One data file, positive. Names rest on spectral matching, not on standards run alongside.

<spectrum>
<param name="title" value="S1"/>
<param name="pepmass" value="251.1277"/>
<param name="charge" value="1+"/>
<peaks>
<peak mz="99.0442" intensity="15" ann="C5H7O2+"/>
<peak mz="111.0807" intensity="15" ann="C7H11O+"/>
<peak mz="139.0390" intensity="18" ann="C7H7O3+"/>
<peak mz="141.0547" intensity="25" ann="C7H9O3+"/>
<peak mz="151.0392" intensity="24" ann="C8H7O3+"/>
<peak mz="179.0704" intensity="56" ann="C10H11O3+ (loss of C4H8O)"/>
<peak mz="181.0860" intensity="16" ann="C10H13O3+ (loss of C4H6O)"/>
<peak mz="191.0688" intensity="21"/>
<peak mz="197.0809" intensity="47" ann="C10H13O4+ (loss of C4H6)"/>
<peak mz="205.0859" intensity="25" ann="C12H13O3+ (loss of C2H6O)"/>
<peak mz="209.1163" intensity="21"/>
<peak mz="233.0797" intensity="19"/>
<peak mz="233.1161" intensity="20"/>
<peak mz="251.1289" intensity="100" ann="C14H19O4+ precursor"/>
</peaks>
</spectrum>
Ion C14H19O4+; neutral C14H18O4, RDBE 6; structure open. Eluted at 0.9 min.

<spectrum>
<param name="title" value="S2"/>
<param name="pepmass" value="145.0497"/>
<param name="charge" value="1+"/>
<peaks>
<peak mz="71.0492" intensity="26" ann="C4H7O+ (loss of C2H2O3)"/>
<peak mz="72.0809" intensity="5"/>
<peak mz="81.0336" intensity="8" ann="C5H5O+ (loss of CH2O2 + H2O)"/>
<peak mz="85.0285" intensity="12" ann="C4H5O2+ (loss of C2H4O2)"/>
<peak mz="98.0601" intensity="6"/>
<peak mz="99.0441" intensity="100" ann="C5H7O2+ (loss of CH2O2)"/>
<peak mz="100.0757" intensity="5"/>
<peak mz="100.1122" intensity="7"/>
<peak mz="115.0543" intensity="7"/>
<peak mz="117.0699" intensity="18"/>
<peak mz="118.0652" intensity="20"/>
<peak mz="122.0193" intensity="64"/>
<peak mz="127.0390" intensity="30" ann="C6H7O3+ (loss of H2O)"/>
<peak mz="145.0499" intensity="30" ann="C6H9O4+ precursor"/>
</peaks>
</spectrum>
Ion formula C6H9O4+; adduct and structure open. Eluted at 1.1 min.

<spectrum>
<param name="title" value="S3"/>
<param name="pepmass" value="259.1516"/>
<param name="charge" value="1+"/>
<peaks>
<peak mz="109.0285" intensity="4"/>
<peak mz="129.0547" intensity="3"/>
<peak mz="147.0650" intensity="4"/>
<peak mz="151.0728" intensity="17"/>
<peak mz="163.0727" intensity="30" ann="C6H7N6+ (loss of C3H12O3)"/>
<peak mz="165.0884" intensity="83" ann="C6H9N6+ (loss of C3H10O3)"/>
<peak mz="177.0549" intensity="3"/>
<peak mz="195.0991" intensity="100" ann="C7H11N6O+ (loss of C2H8O2)"/>
<peak mz="196.1031" intensity="5"/>
<peak mz="203.0705" intensity="4"/>
<peak mz="213.0911" intensity="10"/>
<peak mz="227.1251" intensity="25" ann="C8H15N6O2+ (loss of CH4O)"/>
<peak mz="231.0655" intensity="13"/>
<peak mz="241.0857" intensity="8"/>
</peaks>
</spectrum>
Likely formula C9H18N6O3 ([M+H]+, ion C9H19N6O3+). Eluted at 1.1 min.
Candidates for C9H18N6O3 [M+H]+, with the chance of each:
- COCNc1nc(NCOC)nc(NCOC)n1 (0.45)
- COCNc1nc(N)nc(N(COC)COC)n1 (0.24)
- none of these (0.31)

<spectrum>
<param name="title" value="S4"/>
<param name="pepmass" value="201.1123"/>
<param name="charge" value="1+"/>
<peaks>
<peak mz="79.0543" intensity="30" ann="C6H7+"/>
<peak mz="93.0700" intensity="27" ann="C7H9+"/>
<peak mz="95.0856" intensity="20" ann="C7H11+"/>
<peak mz="109.1012" intensity="20" ann="C8H13+ (loss of C2H4O4)"/>
<peak mz="113.0234" intensity="29" ann="C5H5O3+ (loss of C5H12O)"/>
<peak mz="119.0856" intensity="36" ann="C9H11+ (loss of CH6O4)"/>
<peak mz="121.1013" intensity="24" ann="C9H13+ (loss of CH4O4)"/>
<peak mz="131.9744" intensity="26"/>
<peak mz="137.0962" intensity="38" ann="C9H13O+ (loss of CH2O2 + H2O)"/>
<peak mz="147.0805" intensity="28" ann="C10H11O+ (loss of 3 H2O)"/>
<peak mz="165.0911" intensity="100" ann="C10H13O2+ (loss of 2 H2O)"/>
<peak mz="177.9799" intensity="20"/>
<peak mz="183.1019" intensity="100" ann="C10H15O3+ (loss of H2O)"/>
<peak mz="201.1121" intensity="61" ann="C10H17O4+ precursor"/>
</peaks>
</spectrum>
Ion formula C10H17O4+; adduct and structure open. Eluted at 1.1 min.

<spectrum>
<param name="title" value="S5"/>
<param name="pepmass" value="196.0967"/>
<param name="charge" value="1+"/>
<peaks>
<peak mz="95.0492" intensity="5" ann="C6H7O+"/>
<peak mz="97.0285" intensity="5" ann="C5H5O2+ (loss of C5H9NO)"/>
<peak mz="109.0648" intensity="4"/>
<peak mz="110.0601" intensity="9" ann="C6H8NO+ (loss of C4H6O2)"/>
<peak mz="123.0441" intensity="4"/>
<peak mz="136.0394" intensity="100" ann="C7H6NO2+ (loss of C3H8O)"/>
<peak mz="137.0432" intensity="5"/>
<peak mz="137.0597" intensity="9" ann="C8H9O2+ (loss of C2H5NO)"/>
<peak mz="154.0499" intensity="26" ann="C7H8NO3+ (loss of C3H6)"/>
<peak mz="165.0884" intensity="8"/>
<peak mz="178.0499" intensity="34"/>
<peak mz="178.0853" intensity="5"/>
<peak mz="179.0703" intensity="4"/>
<peak mz="196.0969" intensity="20" ann="C10H14NO3+ precursor"/>
</peaks>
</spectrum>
Ion formula C10H14NO3+; adduct and structure open. Eluted at 1.1 min.

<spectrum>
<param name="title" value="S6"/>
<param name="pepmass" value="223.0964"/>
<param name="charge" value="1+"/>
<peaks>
<peak mz="111.0441" intensity="31" ann="C6H7O2+"/>
<peak mz="113.9638" intensity="17"/>
<peak mz="119.0492" intensity="13" ann="C8H7O+"/>
<peak mz="135.0806" intensity="14" ann="C9H11O+ (loss of C3H4O3)"/>
<peak mz="136.0758" intensity="18"/>
<peak mz="141.9586" intensity="19"/>
<peak mz="145.0648" intensity="12" ann="C10H9O+ (loss of C2H6O3)"/>
<peak mz="149.0234" intensity="23" ann="C8H5O3+ (loss of C4H10O)"/>
<peak mz="159.9692" intensity="32"/>
<peak mz="180.1021" intensity="13"/>
<peak mz="181.0860" intensity="94" ann="C10H13O3+ (loss of C2H2O)"/>
<peak mz="200.9725" intensity="18"/>
<peak mz="205.0850" intensity="15"/>
<peak mz="223.0952" intensity="100" ann="C12H15O4+ precursor"/>
</peaks>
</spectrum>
Likely formula C12H14O4 ([M+H]+, ion C12H15O4+). Eluted at 1.1 min.

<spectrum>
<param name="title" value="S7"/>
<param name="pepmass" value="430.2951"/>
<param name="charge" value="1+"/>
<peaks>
<peak mz="161.1326" intensity="9" ann="C12H17+"/>
<peak mz="170.1176" intensity="31" ann="C9H16NO2+"/>
<peak mz="182.1177" intensity="24" ann="C10H16NO2+"/>
<peak mz="214.1074" intensity="100" ann="C10H16NO4+"/>
<peak mz="226.0388" intensity="18"/>
<peak mz="227.0426" intensity="9"/>
<peak mz="272.0802" intensity="10"/>
<peak mz="316.2280" intensity="7" ann="C20H30NO2+"/>
<peak mz="340.2267" intensity="14" ann="C22H30NO2+ (loss of C4H10O2)"/>
<peak mz="358.2370" intensity="15" ann="C22H32NO3+ (loss of C4H8O)"/>
<peak mz="394.2740" intensity="20" ann="C26H36NO2+ (loss of 2 H2O)"/>
<peak mz="412.2846" intensity="90" ann="C26H38NO3+ (loss of H2O)"/>
<peak mz="413.2868" intensity="16"/>
<peak mz="430.2953" intensity="24" ann="C26H40NO4+ precursor"/>
</peaks>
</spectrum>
Level 3: C26H39NO4 | [M+H]+ | CCC(C)c1c(O)c(C(=O)C2C3C(C)CC(C)CC3C=CC2C2(C)OC2C)c(O)n1C or isomer. Eluted at 1.2 min.

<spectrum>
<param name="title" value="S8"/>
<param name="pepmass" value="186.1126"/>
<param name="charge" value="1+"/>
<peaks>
<peak mz="57.0702" intensity="100" ann="C4H9+"/>
<peak mz="68.9972" intensity="15" ann="C3HO2+"/>
<peak mz="81.0699" intensity="31" ann="C6H9+"/>
<peak mz="85.0284" intensity="51" ann="C4H5O2+"/>
<peak mz="85.0648" intensity="13" ann="C5H9O+"/>
<peak mz="102.0550" intensity="92" ann="C4H8NO2+ (loss of C5H8O)"/>
<peak mz="102.0914" intensity="92" ann="C5H12NO+ (loss of C4H4O2)"/>
<peak mz="121.1012" intensity="24"/>
<peak mz="123.0805" intensity="22" ann="C8H11O+ (loss of CH5NO2)"/>
<peak mz="123.1168" intensity="11"/>
<peak mz="146.0068" intensity="21"/>
<peak mz="155.0120" intensity="21"/>
<peak mz="167.1066" intensity="17"/>
<peak mz="169.0860" intensity="13" ann="C9H13O3+ (loss of NH3)"/>
</peaks>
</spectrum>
Ion formula C9H16NO3+; adduct and structure open. Eluted at 1.2 min.

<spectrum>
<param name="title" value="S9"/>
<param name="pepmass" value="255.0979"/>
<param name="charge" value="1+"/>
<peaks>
<peak mz="97.0648" intensity="27" ann="C6H9O+"/>
<peak mz="110.0601" intensity="53" ann="C6H8NO+"/>
<peak mz="131.0731" intensity="35" ann="C9H9N+•"/>
<peak mz="165.0659" intensity="100" ann="C8H9N2O2+ (loss of C3H6O3)"/>
<peak mz="173.0834" intensity="22"/>
<peak mz="177.0663" intensity="30" ann="C9H9N2O2+ (loss of C2H6O3)"/>
<peak mz="178.0499" intensity="24" ann="C9H8NO3+ (loss of C2H7NO2)"/>
<peak mz="184.0284" intensity="16"/>
<peak mz="195.0767" intensity="69" ann="C9H11N2O3+ (loss of C2H4O2)"/>
<peak mz="207.0768" intensity="15" ann="C10H11N2O3+ (loss of CH4O2)"/>
<peak mz="215.0338" intensity="19"/>
<peak mz="226.0385" intensity="22"/>
<peak mz="237.0874" intensity="61" ann="C11H13N2O4+ (loss of H2O)"/>
<peak mz="252.0177" intensity="17"/>
</peaks>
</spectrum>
Ion formula C11H15N2O5+; adduct and structure open. Likely class: Benzene and substituted derivatives. Eluted at 1.2 min.

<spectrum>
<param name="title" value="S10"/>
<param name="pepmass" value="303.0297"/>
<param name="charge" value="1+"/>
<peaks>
<peak mz="113.0597" intensity="52" ann="C6H9O2+"/>
<peak mz="118.0651" intensity="17" ann="C8H8N+"/>
<peak mz="130.0651" intensity="15" ann="C9H8N+"/>
<peak mz="146.0600" intensity="19" ann="C9H8NO+"/>
<peak mz="158.0600" intensity="22" ann="C10H8NO+"/>
<peak mz="162.0786" intensity="10"/>
<peak mz="163.0865" intensity="20" ann="C9H11N2O+"/>
<peak mz="175.0865" intensity="12" ann="C10H11N2O+"/>
<peak mz="176.0705" intensity="13" ann="C10H10NO2+"/>
<peak mz="206.0368" intensity="13" ann="C11H9ClNO+ (loss of CH4ClNO2)"/>
<peak mz="219.0318" intensity="18" ann="C11H8ClN2O+ (loss of CH5ClO2)"/>
<peak mz="255.0086" intensity="17" ann="C11H9Cl2N2O+ (loss of CH4O2)"/>
<peak mz="273.0192" intensity="100" ann="C11H11Cl2N2O2+ (loss of CH2O)"/>
<peak mz="285.0192" intensity="53" ann="C12H11Cl2N2O2+ (loss of H2O)"/>
</peaks>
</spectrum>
Likely formula C12H12Cl2N2O3 ([M+H]+, ion C12H13Cl2N2O3+). Eluted at 1.2 min.

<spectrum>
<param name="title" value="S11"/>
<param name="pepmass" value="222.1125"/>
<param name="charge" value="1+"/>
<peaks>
<peak mz="58.0655" intensity="28" ann="C3H8N+"/>
<peak mz="97.0887" intensity="18"/>
<peak mz="111.0441" intensity="26" ann="C6H7O2+"/>
<peak mz="117.0699" intensity="11" ann="C9H9+"/>
<peak mz="119.0492" intensity="28" ann="C8H7O+"/>
<peak mz="135.0806" intensity="24" ann="C9H11O+ (loss of C3H5NO2)"/>
<peak mz="145.0650" intensity="13" ann="C10H9O+ (loss of C2H7NO2)"/>
<peak mz="149.0235" intensity="18" ann="C8H5O3+ (loss of C4H11N)"/>
<peak mz="162.0912" intensity="13" ann="C10H12NO+ (loss of C2H4O2)"/>
<peak mz="163.0750" intensity="16" ann="C10H11O2+ (loss of C2H5NO)"/>
<peak mz="178.1228" intensity="30" ann="C11H16NO+ (loss of CO2)"/>
<peak mz="180.1021" intensity="34" ann="C10H14NO2+ (loss of C2H2O)"/>
<peak mz="181.0860" intensity="76" ann="C10H13O3+ (loss of C2H3N)"/>
<peak mz="222.1121" intensity="100" ann="C12H16NO3+ precursor"/>
</peaks>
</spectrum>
Ion formula C12H16NO3+; adduct and structure open. Eluted at 1.2 min.

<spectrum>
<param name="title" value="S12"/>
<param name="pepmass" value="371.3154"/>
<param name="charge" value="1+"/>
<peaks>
<peak mz="55.0546" intensity="5" ann="C4H7+"/>
<peak mz="57.0702" intensity="17" ann="C4H9+"/>
<peak mz="71.0857" intensity="25" ann="C5H11+"/>
<peak mz="73.0286" intensity="3"/>
<peak mz="83.0493" intensity="6"/>
<peak mz="97.1014" intensity="2"/>
<peak mz="101.0598" intensity="40" ann="C5H9O2+"/>
<peak mz="111.0441" intensity="40" ann="C6H7O2+"/>
<peak mz="129.0547" intensity="70" ann="C6H9O3+"/>
<peak mz="130.0583" intensity="3"/>
<peak mz="147.0653" intensity="100" ann="C6H11O4+"/>
<peak mz="148.0683" intensity="3"/>
<peak mz="241.1804" intensity="2" ann="C14H25O3+"/>
</peaks>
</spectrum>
Neutral formula C22H42O4 ([M+H]+); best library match Di(2-ethylhexyl) adipate, SMILES O(CC(CC)CCCC)C(=O)CCCCC(=O)OCC(CC)CCCC. Compound class: Fatty Acyls. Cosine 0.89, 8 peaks. Eluted at 1.3 min.

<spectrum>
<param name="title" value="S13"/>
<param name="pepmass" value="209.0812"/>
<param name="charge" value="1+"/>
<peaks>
<peak mz="84.9597" intensity="53"/>
<peak mz="121.0650" intensity="21" ann="C8H9O+ (loss of C3H4O3)"/>
<peak mz="123.0441" intensity="46" ann="C7H7O2+ (loss of C4H6O2)"/>
<peak mz="124.0734" intensity="24"/>
<peak mz="143.9969" intensity="27"/>
<peak mz="149.0235" intensity="25" ann="C8H5O3+ (loss of C3H8O)"/>
<peak mz="149.0599" intensity="30" ann="C9H9O2+ (loss of C2H4O2)"/>
<peak mz="151.0391" intensity="100" ann="C8H7O3+ (loss of C3H6O)"/>
<peak mz="163.0751" intensity="22" ann="C10H11O2+ (loss of CH2O2)"/>
<peak mz="167.0702" intensity="67" ann="C9H11O3+ (loss of C2H2O)"/>
<peak mz="168.0648" intensity="24"/>
<peak mz="177.0550" intensity="22" ann="C10H9O3+ (loss of CH4O)"/>
<peak mz="191.0702" intensity="65" ann="C11H11O3+ (loss of H2O)"/>
<peak mz="209.0807" intensity="92" ann="C11H13O4+ precursor"/>
</peaks>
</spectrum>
Formula only (level 4): ion C11H13O4+; adduct uncertain. Eluted at 1.3 min.

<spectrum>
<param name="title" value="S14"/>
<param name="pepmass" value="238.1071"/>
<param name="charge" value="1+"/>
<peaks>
<peak mz="89.0597" intensity="4" ann="C4H9O2+"/>
<peak mz="95.0492" intensity="7" ann="C6H7O+"/>
<peak mz="134.0600" intensity="6" ann="C8H8NO+"/>
<peak mz="135.0444" intensity="4" ann="C8H7O2+"/>
<peak mz="139.0391" intensity="5" ann="C7H7O3+ (loss of C5H9NO)"/>
<peak mz="153.0911" intensity="8" ann="C9H13O2+ (loss of C3H3NO2)"/>
<peak mz="161.0595" intensity="6" ann="C10H9O2+ (loss of C2H7NO2)"/>
<peak mz="165.0662" intensity="5"/>
<peak mz="179.0702" intensity="5" ann="C10H11O3+ (loss of C2H5NO)"/>
<peak mz="181.0862" intensity="5" ann="C10H13O3+ (loss of C2H3NO)"/>
<peak mz="196.0973" intensity="5" ann="C10H14NO3+ (loss of C2H2O)"/>
<peak mz="197.0810" intensity="10" ann="C10H13O4+ (loss of C2H3N)"/>
<peak mz="198.1126" intensity="100"/>
<peak mz="238.1066" intensity="17" ann="C12H16NO4+ precursor"/>
</peaks>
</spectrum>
Ion formula probably C12H16NO4+. Eluted at 1.4 min.

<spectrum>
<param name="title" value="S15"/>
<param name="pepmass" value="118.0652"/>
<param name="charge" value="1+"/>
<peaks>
<peak mz="53.0390" intensity="5" ann="C4H5+ (loss of C4H3N)"/>
<peak mz="55.0546" intensity="4"/>
<peak mz="58.0653" intensity="4"/>
<peak mz="59.0495" intensity="6"/>
<peak mz="59.0732" intensity="3"/>
<peak mz="65.0388" intensity="4"/>
<peak mz="69.0337" intensity="4"/>
<peak mz="72.0444" intensity="4"/>
<peak mz="72.0809" intensity="41"/>
<peak mz="91.0543" intensity="100" ann="C7H7+ (loss of HCN)"/>
<peak mz="95.0492" intensity="12"/>
<peak mz="100.1122" intensity="4"/>
<peak mz="115.0543" intensity="3"/>
<peak mz="118.0652" intensity="38" ann="C8H8N+ precursor"/>
</peaks>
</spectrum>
Ion formula C8H8N+; adduct and structure open. Eluted at 1.5 min.

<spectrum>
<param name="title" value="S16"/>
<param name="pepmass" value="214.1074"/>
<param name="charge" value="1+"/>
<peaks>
<peak mz="57.0702" intensity="9" ann="C4H9+"/>
<peak mz="70.0653" intensity="4" ann="C4H8N+"/>
<peak mz="81.0699" intensity="4"/>
<peak mz="85.0648" intensity="6" ann="C5H9O+"/>
<peak mz="86.0965" intensity="8" ann="C5H12N+"/>
<peak mz="95.0856" intensity="4"/>
<peak mz="139.0729" intensity="6"/>
<peak mz="149.9406" intensity="5"/>
<peak mz="151.0729" intensity="27"/>
<peak mz="168.1019" intensity="6" ann="C9H14NO2+ (loss of CH2O2)"/>
<peak mz="172.0969" intensity="100" ann="C8H14NO3+ (loss of C2H2O)"/>
<peak mz="173.1004" intensity="4"/>
<peak mz="196.0969" intensity="9" ann="C10H14NO3+ (loss of H2O)"/>
<peak mz="214.1075" intensity="35" ann="C10H16NO4+ precursor"/>
</peaks>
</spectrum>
Ion formula C10H16NO4+; adduct and structure open. Eluted at 1.5 min.

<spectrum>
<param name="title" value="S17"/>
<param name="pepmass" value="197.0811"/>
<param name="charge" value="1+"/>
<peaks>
<peak mz="95.0491" intensity="24" ann="C6H7O+"/>
<peak mz="97.0284" intensity="31" ann="C5H5O2+"/>
<peak mz="115.0390" intensity="19" ann="C5H7O3+ (loss of C5H6O)"/>
<peak mz="125.0233" intensity="48" ann="C6H5O3+ (loss of C4H8O)"/>
<peak mz="125.0597" intensity="34" ann="C7H9O2+ (loss of C3H4O2)"/>
<peak mz="136.0394" intensity="19"/>
<peak mz="137.0598" intensity="42" ann="C8H9O2+ (loss of C2H4O2)"/>
<peak mz="139.0390" intensity="35" ann="C7H7O3+ (loss of C3H6O)"/>
<peak mz="139.0753" intensity="25" ann="C8H11O2+ (loss of C2H2O2)"/>
<peak mz="142.0499" intensity="43"/>
<peak mz="153.0909" intensity="100" ann="C9H13O2+ (loss of CO2)"/>
<peak mz="180.1018" intensity="30"/>
<peak mz="181.0859" intensity="51"/>
<peak mz="197.0808" intensity="67" ann="C10H13O4+ precursor"/>
</peaks>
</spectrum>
Ion formula C10H13O4+; adduct and structure open. Eluted at 1.5 min.

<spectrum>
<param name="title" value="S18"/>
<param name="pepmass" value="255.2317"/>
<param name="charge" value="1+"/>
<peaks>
<peak mz="57.0702" intensity="51" ann="C4H9+"/>
<peak mz="69.0700" intensity="37" ann="C5H9+"/>
<peak mz="72.0809" intensity="40"/>
<peak mz="81.0699" intensity="39" ann="C6H9+"/>
<peak mz="83.0854" intensity="43" ann="C6H11+"/>
<peak mz="95.0856" intensity="41" ann="C7H11+"/>
<peak mz="97.0649" intensity="100" ann="C6H9O+"/>
<peak mz="123.0441" intensity="89"/>
<peak mz="123.0805" intensity="40" ann="C8H11O+"/>
<peak mz="167.0342" intensity="41"/>
<peak mz="169.0496" intensity="41"/>
<peak mz="183.1016" intensity="51"/>
<peak mz="193.0499" intensity="50"/>
<peak mz="195.1380" intensity="37"/>
</peaks>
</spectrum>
Ion formula C16H31O2+; adduct and structure open. Eluted at 1.5 min.

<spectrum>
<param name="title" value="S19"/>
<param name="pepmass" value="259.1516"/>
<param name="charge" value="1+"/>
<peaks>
<peak mz="151.0727" intensity="21"/>
<peak mz="165.0884" intensity="100" ann="C6H9N6+ (loss of C3H10O3)"/>
<peak mz="166.0925" intensity="4"/>
<peak mz="195.0990" intensity="76" ann="C7H11N6O+ (loss of C2H8O2)"/>
<peak mz="196.1023" intensity="3"/>
<peak mz="213.0912" intensity="6"/>
<peak mz="227.1251" intensity="25" ann="C8H15N6O2+ (loss of CH4O)"/>
<peak mz="231.0653" intensity="6"/>
<peak mz="241.0859" intensity="4"/>
</peaks>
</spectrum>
Likely formula C9H18N6O3 ([M+H]+, ion C9H19N6O3+). Likely class: Triazines. Eluted at 1.6 min.
Candidates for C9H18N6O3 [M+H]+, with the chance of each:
- COCNc1nc(NCOC)nc(NCOC)n1 (0.45)
- COCNc1nc(N)nc(N(COC)COC)n1 (0.24)
- none of these (0.31)

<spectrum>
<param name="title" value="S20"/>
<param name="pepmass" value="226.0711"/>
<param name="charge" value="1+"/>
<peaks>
<peak mz="89.0234" intensity="7" ann="C3H5O3+"/>
<peak mz="101.0598" intensity="7" ann="C5H9O2+"/>
<peak mz="110.0601" intensity="100" ann="C6H8NO+"/>
<peak mz="126.0551" intensity="11" ann="C6H8NO2+"/>
<peak mz="151.0728" intensity="70"/>
<peak mz="165.0885" intensity="83"/>
<peak mz="172.0393" intensity="79" ann="C10H6NO2+ (loss of 3 H2O)"/>
<peak mz="180.0654" intensity="14" ann="C9H10NO3+ (loss of CH2O2)"/>
<peak mz="184.0966" intensity="6"/>
<peak mz="190.0500" intensity="79" ann="C10H8NO3+ (loss of 2 H2O)"/>
<peak mz="195.0990" intensity="23"/>
<peak mz="208.0606" intensity="71" ann="C10H10NO4+ (loss of H2O)"/>
<peak mz="221.0124" intensity="6"/>
<peak mz="226.0719" intensity="16" ann="C10H12NO5+ precursor"/>
</peaks>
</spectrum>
Likely formula C10H11NO5 ([M+H]+, ion C10H12NO5+). Eluted at 1.6 min.
Candidates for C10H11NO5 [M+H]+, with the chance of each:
- O=C(O)CC(O)C(=O)Nc1ccccc1O (in silico) (0.07)
- O=C(CC(O)C(=O)O)Nc1ccccc1O (in silico) (0.03)
- none of these (0.90)

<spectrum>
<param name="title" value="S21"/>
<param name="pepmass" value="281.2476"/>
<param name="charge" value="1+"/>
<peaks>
<peak mz="55.0546" intensity="37" ann="C4H7+"/>
<peak mz="57.0702" intensity="47" ann="C4H9+"/>
<peak mz="69.0700" intensity="98" ann="C5H9+"/>
<peak mz="81.0700" intensity="62" ann="C6H9+"/>
<peak mz="83.0856" intensity="91" ann="C6H11+"/>
<peak mz="95.0856" intensity="68" ann="C7H11+"/>
<peak mz="97.1013" intensity="100" ann="C7H13+"/>
<peak mz="109.1012" intensity="51" ann="C8H13+"/>
<peak mz="111.1170" intensity="49" ann="C8H15+"/>
<peak mz="123.1169" intensity="30" ann="C9H15+"/>
<peak mz="133.1013" intensity="33" ann="C10H13+"/>
<peak mz="147.1171" intensity="32" ann="C11H15+"/>
<peak mz="245.2263" intensity="78" ann="C18H29+ (loss of 2 H2O)"/>
<peak mz="263.2366" intensity="69" ann="C18H31O+ (loss of H2O)"/>
</peaks>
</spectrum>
Ion formula C18H33O2+; adduct and structure open. Likely class: Fatty Acyls. Eluted at 1.6 min.

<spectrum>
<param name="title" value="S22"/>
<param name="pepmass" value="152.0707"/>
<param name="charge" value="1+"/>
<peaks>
<peak mz="79.0543" intensity="29" ann="C6H7+ (loss of C2H3NO2)"/>
<peak mz="83.0491" intensity="6" ann="C5H7O+ (loss of C3H3NO)"/>
<peak mz="88.0231" intensity="8"/>
<peak mz="93.0699" intensity="5" ann="C7H9+ (loss of CHNO2)"/>
<peak mz="95.0492" intensity="6" ann="C6H7O+ (loss of C2H3NO)"/>
<peak mz="107.0492" intensity="32" ann="C7H7O+ (loss of CH3NO)"/>
<peak mz="107.0855" intensity="6"/>
<peak mz="110.0601" intensity="100" ann="C6H8NO+ (loss of C2H2O)"/>
<peak mz="111.0441" intensity="11" ann="C6H7O2+ (loss of C2H3N)"/>
<peak mz="111.0633" intensity="5"/>
<peak mz="111.9683" intensity="5"/>
<peak mz="125.0595" intensity="8" ann="C7H9O2+ (loss of HCN)"/>
<peak mz="135.0441" intensity="10" ann="C8H7O2+ (loss of NH3)"/>
<peak mz="152.0701" intensity="15" ann="C8H10NO2+ precursor"/>
</peaks>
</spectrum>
Ion formula C8H10NO2+; adduct and structure open. Eluted at 1.7 min.

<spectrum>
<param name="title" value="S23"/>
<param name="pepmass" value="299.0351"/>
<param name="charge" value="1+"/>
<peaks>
<peak mz="120.0444" intensity="3" ann="C7H6NO+"/>
<peak mz="130.0652" intensity="15" ann="C9H8N+"/>
<peak mz="131.0492" intensity="3" ann="C9H7O+"/>
<peak mz="143.0732" intensity="3"/>
<peak mz="148.0758" intensity="3" ann="C9H10NO+"/>
<peak mz="172.0759" intensity="3" ann="C11H10NO+"/>
<peak mz="178.0419" intensity="16" ann="C10H9ClN+"/>
<peak mz="220.0525" intensity="4" ann="C12H11ClNO+ (loss of CH2ClNO)"/>
<peak mz="221.0476" intensity="3" ann="C11H10ClN2O+ (loss of C2H3ClO)"/>
<peak mz="257.0244" intensity="31" ann="C11H11Cl2N2O+ (loss of C2H2O)"/>
<peak mz="258.0066" intensity="4"/>
<peak mz="276.0520" intensity="3"/>
<peak mz="281.0238" intensity="4" ann="C13H11Cl2N2O+ (loss of H2O)"/>
<peak mz="299.0349" intensity="100" ann="C13H13Cl2N2O2+ precursor"/>
</peaks>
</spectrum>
Ion formula C13H13Cl2N2O2+; adduct and structure open. Eluted at 1.7 min.

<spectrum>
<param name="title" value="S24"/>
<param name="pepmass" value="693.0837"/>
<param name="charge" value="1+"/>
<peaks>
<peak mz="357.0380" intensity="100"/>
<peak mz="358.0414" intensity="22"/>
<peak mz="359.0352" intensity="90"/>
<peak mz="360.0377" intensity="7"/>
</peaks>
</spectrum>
No confident match or formula. Eluted at 1.7 min.

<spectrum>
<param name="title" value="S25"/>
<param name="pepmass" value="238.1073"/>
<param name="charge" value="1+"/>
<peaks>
<peak mz="81.0701" intensity="4" ann="C6H9+"/>
<peak mz="89.0598" intensity="4" ann="C4H9O2+"/>
<peak mz="95.0492" intensity="6" ann="C6H7O+"/>
<peak mz="134.0601" intensity="4"/>
<peak mz="137.0598" intensity="4"/>
<peak mz="139.0393" intensity="4" ann="C7H7O3+ (loss of C5H9NO)"/>
<peak mz="153.0910" intensity="9" ann="C9H13O2+ (loss of C3H3NO2)"/>
<peak mz="161.0598" intensity="6" ann="C10H9O2+ (loss of C2H7NO2)"/>
<peak mz="179.0701" intensity="5" ann="C10H11O3+ (loss of C2H5NO)"/>
<peak mz="181.0860" intensity="5" ann="C10H13O3+ (loss of C2H3NO)"/>
<peak mz="193.0498" intensity="4"/>
<peak mz="197.0806" intensity="10" ann="C10H13O4+ (loss of C2H3N)"/>
<peak mz="198.1127" intensity="100"/>
<peak mz="238.1072" intensity="16" ann="C12H16NO4+ precursor"/>
</peaks>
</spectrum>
Ion formula probably C12H16NO4+. Eluted at 1.7 min.

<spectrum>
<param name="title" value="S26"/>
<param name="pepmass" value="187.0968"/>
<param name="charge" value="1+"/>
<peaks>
<peak mz="57.0702" intensity="100" ann="C4H9+"/>
<peak mz="81.0700" intensity="29" ann="C6H9+"/>
<peak mz="85.0284" intensity="51" ann="C4H5O2+"/>
<peak mz="85.0649" intensity="16" ann="C5H9O+"/>
<peak mz="88.0216" intensity="31"/>
<peak mz="95.0855" intensity="18" ann="C7H11+ (loss of C2H4O4)"/>
<peak mz="102.0550" intensity="80"/>
<peak mz="102.0914" intensity="91"/>
<peak mz="123.0804" intensity="54" ann="C8H11O+ (loss of CH2O2 + H2O)"/>
<peak mz="123.1167" intensity="14"/>
<peak mz="141.0912" intensity="20" ann="C8H13O2+ (loss of CH2O2)"/>
<peak mz="151.0748" intensity="27" ann="C9H11O2+ (loss of 2 H2O)"/>
<peak mz="163.9403" intensity="12"/>
<peak mz="169.0864" intensity="12" ann="C9H13O3+ (loss of H2O)"/>
</peaks>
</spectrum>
Likely formula C9H14O4 ([M+H]+, ion C9H15O4+). Eluted at 1.9 min.

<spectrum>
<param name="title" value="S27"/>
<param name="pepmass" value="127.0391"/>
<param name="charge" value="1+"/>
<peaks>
<peak mz="53.0390" intensity="1" ann="C4H5+ (loss of C2H2O3)"/>
<peak mz="55.0182" intensity="1" ann="C3H3O+ (loss of C3H4O2)"/>
<peak mz="71.0492" intensity="2" ann="C4H7O+ (loss of C2O2)"/>
<peak mz="81.0335" intensity="5" ann="C5H5O+ (loss of CH2O2)"/>
<peak mz="81.0699" intensity="3"/>
<peak mz="82.0652" intensity="3"/>
<peak mz="85.0285" intensity="1" ann="C4H5O2+ (loss of C2H2O)"/>
<peak mz="85.0508" intensity="2"/>
<peak mz="99.0441" intensity="2" ann="C5H7O2+ (loss of CO)"/>
<peak mz="100.0758" intensity="1"/>
<peak mz="109.0285" intensity="13" ann="C6H5O2+ (loss of H2O)"/>
<peak mz="109.0649" intensity="1"/>
<peak mz="110.0601" intensity="1"/>
<peak mz="127.0390" intensity="100" ann="C6H7O3+ precursor"/>
</peaks>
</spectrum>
Ion formula C6H7O3+; adduct and structure open. Eluted at 1.9 min.

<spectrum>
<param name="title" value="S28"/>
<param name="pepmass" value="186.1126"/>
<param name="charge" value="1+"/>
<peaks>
<peak mz="57.0702" intensity="100" ann="C4H9+"/>
<peak mz="67.0544" intensity="12" ann="C5H7+"/>
<peak mz="81.0699" intensity="33" ann="C6H9+"/>
<peak mz="85.0284" intensity="50" ann="C4H5O2+"/>
<peak mz="85.0648" intensity="18" ann="C5H9O+"/>
<peak mz="93.0699" intensity="13" ann="C7H9+ (loss of C2H7NO3)"/>
<peak mz="95.0855" intensity="12" ann="C7H11+ (loss of C2H5NO3)"/>
<peak mz="102.0550" intensity="88" ann="C4H8NO2+ (loss of C5H8O)"/>
<peak mz="102.0914" intensity="91" ann="C5H12NO+ (loss of C4H4O2)"/>
<peak mz="121.1012" intensity="27"/>
<peak mz="123.0805" intensity="27" ann="C8H11O+ (loss of CH5NO2)"/>
<peak mz="123.1168" intensity="11"/>
<peak mz="139.0754" intensity="19" ann="C8H11O2+ (loss of CH5NO)"/>
<peak mz="167.1066" intensity="21"/>
</peaks>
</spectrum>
Ion formula C9H16NO3+; adduct and structure open. Eluted at 1.9 min.

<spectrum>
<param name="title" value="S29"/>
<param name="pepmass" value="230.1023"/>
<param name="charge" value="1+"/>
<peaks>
<peak mz="57.0702" intensity="28" ann="C4H9+"/>
<peak mz="85.0650" intensity="11" ann="C5H9O+"/>
<peak mz="86.0964" intensity="13" ann="C5H12N+"/>
<peak mz="95.0857" intensity="11" ann="C7H11+"/>
<peak mz="100.0394" intensity="26" ann="C4H6NO2+"/>
<peak mz="109.1012" intensity="12" ann="C8H13+"/>
<peak mz="128.0342" intensity="14" ann="C5H6NO3+"/>
<peak mz="141.0911" intensity="100" ann="C8H13O2+ (loss of C2H3NO3)"/>
<peak mz="166.0859" intensity="15" ann="C9H12NO2+ (loss of CH2O2 + H2O)"/>
<peak mz="169.0858" intensity="10" ann="C9H13O3+ (loss of CH3NO2)"/>
<peak mz="184.0970" intensity="24" ann="C9H14NO3+ (loss of CH2O2)"/>
<peak mz="194.0811" intensity="36" ann="C10H12NO3+ (loss of 2 H2O)"/>
<peak mz="212.0910" intensity="28" ann="C10H14NO4+ (loss of H2O)"/>
<peak mz="230.1034" intensity="10" ann="C10H16NO5+ precursor"/>
</peaks>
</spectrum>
Ion formula C10H16NO5+; adduct and structure open. May be an in-source fragment. Eluted at 2.0 min.

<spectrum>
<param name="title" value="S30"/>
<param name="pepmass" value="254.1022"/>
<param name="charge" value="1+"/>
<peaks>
<peak mz="81.0701" intensity="7" ann="C6H9+"/>
<peak mz="95.0856" intensity="7" ann="C7H11+"/>
<peak mz="97.0649" intensity="7" ann="C6H9O+"/>
<peak mz="122.0610" intensity="6" ann="C7H8NO+"/>
<peak mz="148.0756" intensity="8" ann="C9H10NO+"/>
<peak mz="172.0756" intensity="7" ann="C11H10NO+ (loss of CH6O4)"/>
<peak mz="190.0863" intensity="32" ann="C11H12NO2+ (loss of CH2O2 + H2O)"/>
<peak mz="200.0705" intensity="5" ann="C12H10NO2+ (loss of 3 H2O)"/>
<peak mz="208.0964" intensity="7" ann="C11H14NO3+ (loss of CH2O2)"/>
<peak mz="212.1281" intensity="7"/>
<peak mz="218.0812" intensity="100" ann="C12H12NO3+ (loss of 2 H2O)"/>
<peak mz="219.0835" intensity="6"/>
<peak mz="236.0902" intensity="8"/>
<peak mz="254.1017" intensity="27" ann="C12H16NO5+ precursor"/>
</peaks>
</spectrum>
Ion formula C12H16NO5+; adduct and structure open. Eluted at 2.0 min.
Candidates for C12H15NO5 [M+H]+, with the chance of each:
- O=Cc1ccc2n1CC1(CC(O)C(O)CO1)OC2 (0.12)
- none of these (0.88)

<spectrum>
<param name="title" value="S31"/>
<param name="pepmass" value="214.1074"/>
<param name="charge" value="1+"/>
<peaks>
<peak mz="57.0702" intensity="10" ann="C4H9+"/>
<peak mz="79.0543" intensity="4" ann="C6H7+"/>
<peak mz="81.0700" intensity="4" ann="C6H9+"/>
<peak mz="85.0648" intensity="7" ann="C5H9O+"/>
<peak mz="86.0965" intensity="8"/>
<peak mz="95.0492" intensity="9" ann="C6H7O+"/>
<peak mz="107.0492" intensity="10" ann="C7H7O+"/>
<peak mz="119.0493" intensity="5" ann="C8H7O+ (loss of C2H9NO3)"/>
<peak mz="139.0728" intensity="6"/>
<peak mz="149.9404" intensity="7"/>
<peak mz="151.0737" intensity="4"/>
<peak mz="172.0969" intensity="100" ann="C8H14NO3+ (loss of C2H2O)"/>
<peak mz="173.1006" intensity="5"/>
<peak mz="214.1075" intensity="32" ann="C10H16NO4+ precursor"/>
</peaks>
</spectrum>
Ion formula C10H16NO4+; adduct and structure open. Eluted at 2.0 min.

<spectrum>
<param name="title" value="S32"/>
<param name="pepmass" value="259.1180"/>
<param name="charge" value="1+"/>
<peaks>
<peak mz="135.0805" intensity="100" ann="C9H11O+"/>
<peak mz="149.0962" intensity="19" ann="C10H13O+"/>
<peak mz="153.0910" intensity="22" ann="C9H13O2+"/>
<peak mz="163.0753" intensity="93" ann="C10H11O2+ (loss of C2H8O4)"/>
<peak mz="165.0893" intensity="34"/>
<peak mz="167.1068" intensity="22" ann="C10H15O2+ (loss of C2H4O4)"/>
<peak mz="181.0859" intensity="45" ann="C10H13O3+ (loss of C2H6O3)"/>
<peak mz="191.0704" intensity="19" ann="C11H11O3+ (loss of CH8O3)"/>
<peak mz="193.0860" intensity="28" ann="C11H13O3+ (loss of CH6O3)"/>
<peak mz="195.1013" intensity="92" ann="C11H15O3+ (loss of CH2O2 + H2O)"/>
<peak mz="213.0910" intensity="22"/>
<peak mz="223.0966" intensity="24" ann="C12H15O4+ (loss of 2 H2O)"/>
<peak mz="231.0651" intensity="26"/>
<peak mz="241.1072" intensity="54" ann="C12H17O5+ (loss of H2O)"/>
</peaks>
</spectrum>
Likely formula C12H18O6 ([M+H]+, ion C12H19O6+). Eluted at 2.1 min.

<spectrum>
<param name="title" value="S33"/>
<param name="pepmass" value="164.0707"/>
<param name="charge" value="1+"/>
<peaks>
<peak mz="79.0543" intensity="12" ann="C6H7+ (loss of C3H3NO2)"/>
<peak mz="91.0543" intensity="9" ann="C7H7+ (loss of C2H3NO2)"/>
<peak mz="105.0336" intensity="10" ann="C7H5O+ (loss of C2H5NO)"/>
<peak mz="105.0700" intensity="19" ann="C8H9+ (loss of CHNO2)"/>
<peak mz="107.0492" intensity="9" ann="C7H7O+ (loss of C2H3NO)"/>
<peak mz="117.0699" intensity="18"/>
<peak mz="119.0856" intensity="12"/>
<peak mz="122.0965" intensity="8"/>
<peak mz="123.0439" intensity="19" ann="C7H7O2+ (loss of C2H3N)"/>
<peak mz="135.0803" intensity="10"/>
<peak mz="137.0963" intensity="6"/>
<peak mz="145.0649" intensity="11"/>
<peak mz="147.0439" intensity="8" ann="C9H7O2+ (loss of NH3)"/>
<peak mz="164.0704" intensity="100" ann="C9H10NO2+ precursor"/>
</peaks>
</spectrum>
Ion formula C9H10NO2+; adduct and structure open. Eluted at 2.1 min.

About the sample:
Organism: Alternaria
Acquired on: Q Exactive
Sample: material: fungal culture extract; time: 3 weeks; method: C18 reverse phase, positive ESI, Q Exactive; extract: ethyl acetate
Study: Chemical and Genetic Fungal Diversity
Repository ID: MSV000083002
